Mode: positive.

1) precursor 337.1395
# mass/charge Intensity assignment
136.076 33 C8H10NO+
259.109 35 C14H15N2O3+ (C2H6O3 lost)
273.123 63 C15H17N2O3+ (CH2O2 + H2O lost)
274.105 40
275.140 74 C15H19N2O3+ (CH2O3 lost)
277.119 56 C14H17N2O4+ (C2H4O2 lost)
291.098 41 C14H15N2O5+ (C2H6O lost)
291.135 79 C15H19N2O4+ (CH2O2 lost)
293.151 35 C15H21N2O4+ (CO2 lost)
301.119 104 C16H17N2O4+ (2 H2O lost)
302.103 34 C16H16NO5+ (H2O + NH3 lost)
305.113 59 C15H17N2O5+ (CH4O lost)
319.092 83
319.129 373 C16H19N2O5+ (H2O lost)
319.167 60
320.118 89
320.163 42
337.140 999 C16H21N2O6+ precursor
-> C16H21N2O6+; most likely C16H20N2O6 as [M+H]+. No structure assigned. (p = 0.77). RT = 2.1 min

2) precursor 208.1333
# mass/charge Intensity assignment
79.054 15 C6H7+
103.054 137 C8H7+
107.049 93 C7H7O+
131.049 321 C9H7O+ (C3H11NO lost)
149.060 88 C9H9O2+ (C3H9N lost)
190.086 20
208.133 999 C12H18NO2+ precursor
-> Ion formula C12H18NO2+; adduct and structure open. (p = 1.00). RT = 2.0 min

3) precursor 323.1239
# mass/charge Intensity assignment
123.105 63
158.082 56 C7H12NO3+
193.179 88
233.129 53 C13H17N2O2+ (C2H2O4 lost)
234.112 54
259.107 87
261.123 84 C14H17N2O3+ (CH2O3 lost)
263.103 76 C13H15N2O4+ (C2H4O2 lost)
277.118 185 C14H17N2O4+ (CH2O2 lost)
278.103 55 C14H16NO5+ (CH3NO lost)
287.102 102 C15H15N2O4+ (2 H2O lost)
291.099 79 C14H15N2O5+ (CH4O lost)
305.113 465 C15H17N2O5+ (H2O lost)
305.150 200
305.192 53
306.098 120 C15H16NO6+ (NH3 lost)
306.142 96
323.125 999 C15H19N2O6+ precursor
-> Ion formula C15H19N2O6+; adduct and structure open. (p = 0.99). RT = 2.1 min

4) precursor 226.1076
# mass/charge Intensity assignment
84.081 40 C5H10N+
107.085 24 C8H11+
124.076 36 C7H10NO+
152.071 36 C8H10NO2+ (C3H6O2 lost)
152.107 313 C9H14NO+ (C2H2O3 lost)
162.092 46 C10H12NO+ (CH2O2 + H2O lost)
164.107 35 C10H14NO+ (CH2O3 lost)
166.086 44 C9H12NO2+ (C2H4O2 lost)
180.066 35 C9H10NO3+ (C2H6O lost)
180.102 190 C10H14NO2+ (CH2O2 lost)
181.097 44
190.085 38
198.113 160 C10H16NO3+ (CO lost)
208.060 60
208.097 133 C11H14NO3+ (H2O lost)
208.131 49
209.095 44
226.107 999 C11H16NO4+ precursor
-> C11H16NO4+; most likely C11H15NO4 as [M+H]+. No structure assigned. (p = 0.89). RT = 2.0 min

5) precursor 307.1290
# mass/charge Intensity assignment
84.081 24 C5H10N+
88.076 39 C4H10NO+
139.039 19 C7H7O3+
215.140 17
218.118 20 C13H16NO2+ (C2H3NO3 lost)
243.113 27 C14H15N2O2+ (CH2O2 + H2O lost)
243.170 28
245.129 94 C14H17N2O2+ (CH2O3 lost)
247.108 35 C13H15N2O3+ (C2H4O2 lost)
261.123 55 C14H17N2O3+ (CH2O2 lost)
263.139 37 C14H19N2O3+ (CO2 lost)
271.108 37 C15H15N2O3+ (2 H2O lost)
275.101 21
289.082 35
289.119 218 C15H17N2O4+ (H2O lost)
289.155 43
290.104 31 C15H16NO5+ (NH3 lost)
307.130 999 C15H19N2O5+ precursor
-> Ion formula C15H19N2O5+; adduct and structure open. (p = 1.00). RT = 2.0 min

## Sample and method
Source given for the study: Ocean Environmental Samples
MS platform: Q Exactive
Method: Q Exactive
Project: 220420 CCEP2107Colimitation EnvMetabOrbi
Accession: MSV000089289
